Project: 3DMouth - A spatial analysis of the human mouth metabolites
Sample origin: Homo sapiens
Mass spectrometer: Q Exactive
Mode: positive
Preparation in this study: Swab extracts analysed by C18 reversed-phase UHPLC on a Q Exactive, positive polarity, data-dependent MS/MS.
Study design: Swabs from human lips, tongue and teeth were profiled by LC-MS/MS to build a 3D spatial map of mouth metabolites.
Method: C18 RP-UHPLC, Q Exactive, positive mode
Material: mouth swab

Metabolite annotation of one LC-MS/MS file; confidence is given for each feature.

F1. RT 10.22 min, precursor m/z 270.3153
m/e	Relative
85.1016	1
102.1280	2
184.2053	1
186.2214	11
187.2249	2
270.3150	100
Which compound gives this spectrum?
The ion is C18H40N+. Likely class: Organonitrogen compounds.
Annotated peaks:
- 270.3150 = precursor
- 186.2214 = C12H28N+ (loss of C6H12)
- 184.2053 = C12H26N+ (loss of C6H14)
- 102.1280 = C6H16N+ (loss of C12H24)
- 85.1016 = C6H13+ (loss of C12H27N)

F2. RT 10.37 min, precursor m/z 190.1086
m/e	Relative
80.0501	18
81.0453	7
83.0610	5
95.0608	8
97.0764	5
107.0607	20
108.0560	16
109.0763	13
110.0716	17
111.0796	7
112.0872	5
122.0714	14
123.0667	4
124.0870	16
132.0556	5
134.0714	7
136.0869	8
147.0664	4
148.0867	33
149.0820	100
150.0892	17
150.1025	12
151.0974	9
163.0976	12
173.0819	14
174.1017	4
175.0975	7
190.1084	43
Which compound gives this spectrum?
The ion is C9H12N5+.
Annotated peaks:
- 190.1084 = precursor
- 173.0819 = C9H9N4+ (loss of NH3)
- 163.0976 = C8H11N4+ (loss of HCN)
- 151.0974 = C7H11N4+ (loss of C2HN)
- 150.1025 = C8H12N3+ (loss of CN2)
- 149.0820 = C7H9N4+ (loss of C2H3N)
- 148.0867 = C8H10N3+ (loss of CH2N2)
- 147.0664 = C7H7N4+ (loss of C2H5N)
- 136.0869 = C7H10N3+ (loss of C2H2N2)
- 134.0714 = C7H8N3+ (loss of C2H4N2)
- 132.0556 = C7H6N3+ (loss of C2H6N2)
- 124.0870 = C6H10N3+ (loss of C3H2N2)
- 122.0714 = C6H8N3+ (loss of C3H4N2)
- 112.0872 = C5H10N3+ (loss of C4H2N2)
- 110.0716 = C5H8N3+ (loss of C4H4N2)
- 109.0763 = C6H9N2+ (loss of C3H3N3)
- 108.0560 = C5H6N3+ (loss of C4H6N2)
- 107.0607 = C6H7N2+ (loss of C3H5N3)
- 97.0764 = C5H9N2+ (loss of C4H3N3)
- 95.0608 = C5H7N2+ (loss of C4H5N3)
- 83.0610 = C4H7N2+ (loss of C5H5N3)
- 81.0453 = C4H5N2+ (loss of C5H7N3)
- 80.0501 = C5H6N+ (loss of C4H6N4)

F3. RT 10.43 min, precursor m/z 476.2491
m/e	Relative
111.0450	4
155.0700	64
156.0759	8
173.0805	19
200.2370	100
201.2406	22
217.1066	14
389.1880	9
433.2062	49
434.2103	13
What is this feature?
No annotation.

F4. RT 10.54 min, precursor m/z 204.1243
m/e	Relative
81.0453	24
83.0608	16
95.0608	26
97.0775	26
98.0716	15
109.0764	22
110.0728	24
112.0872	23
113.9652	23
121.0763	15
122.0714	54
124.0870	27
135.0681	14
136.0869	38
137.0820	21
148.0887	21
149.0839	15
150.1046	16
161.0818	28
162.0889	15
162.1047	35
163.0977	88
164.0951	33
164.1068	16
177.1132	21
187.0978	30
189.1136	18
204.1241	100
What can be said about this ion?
The ion is C10H14N5+.
Annotated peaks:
- 204.1241 = precursor
- 187.0978 = C10H11N4+ (loss of NH3)
- 163.0977 = C8H11N4+ (loss of C2H3N)
- 161.0818 = C8H9N4+ (loss of C2H5N)
- 149.0839 = C7H9N4+ (loss of C3H5N)
- 148.0887 = C8H10N3+ (loss of C2H4N2)
- 137.0820 = C6H9N4+ (loss of C4H5N)
- 136.0869 = C7H10N3+ (loss of C3H4N2)
- 135.0681 = C6H7N4+ (loss of C4H7N)
- 124.0870 = C6H10N3+ (loss of C4H4N2)
- 122.0714 = C6H8N3+ (loss of C4H6N2)
- 121.0763 = C7H9N2+ (loss of C3H5N3)
- 112.0872 = C5H10N3+ (loss of C5H4N2)
- 110.0728 = C5H8N3+ (loss of C5H6N2)
- 109.0764 = C6H9N2+ (loss of C4H5N3)
- 98.0716 = C4H8N3+ (loss of C6H6N2)
- 97.0775 = C5H9N2+ (loss of C5H5N3)
- 95.0608 = C5H7N2+ (loss of C5H7N3)
- 83.0608 = C4H7N2+ (loss of C6H7N3)
- 81.0453 = C4H5N2+ (loss of C6H9N3)

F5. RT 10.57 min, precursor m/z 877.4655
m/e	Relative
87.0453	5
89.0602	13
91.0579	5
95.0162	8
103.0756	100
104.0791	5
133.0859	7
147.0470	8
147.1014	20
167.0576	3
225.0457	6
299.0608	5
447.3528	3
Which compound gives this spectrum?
Unassigned.
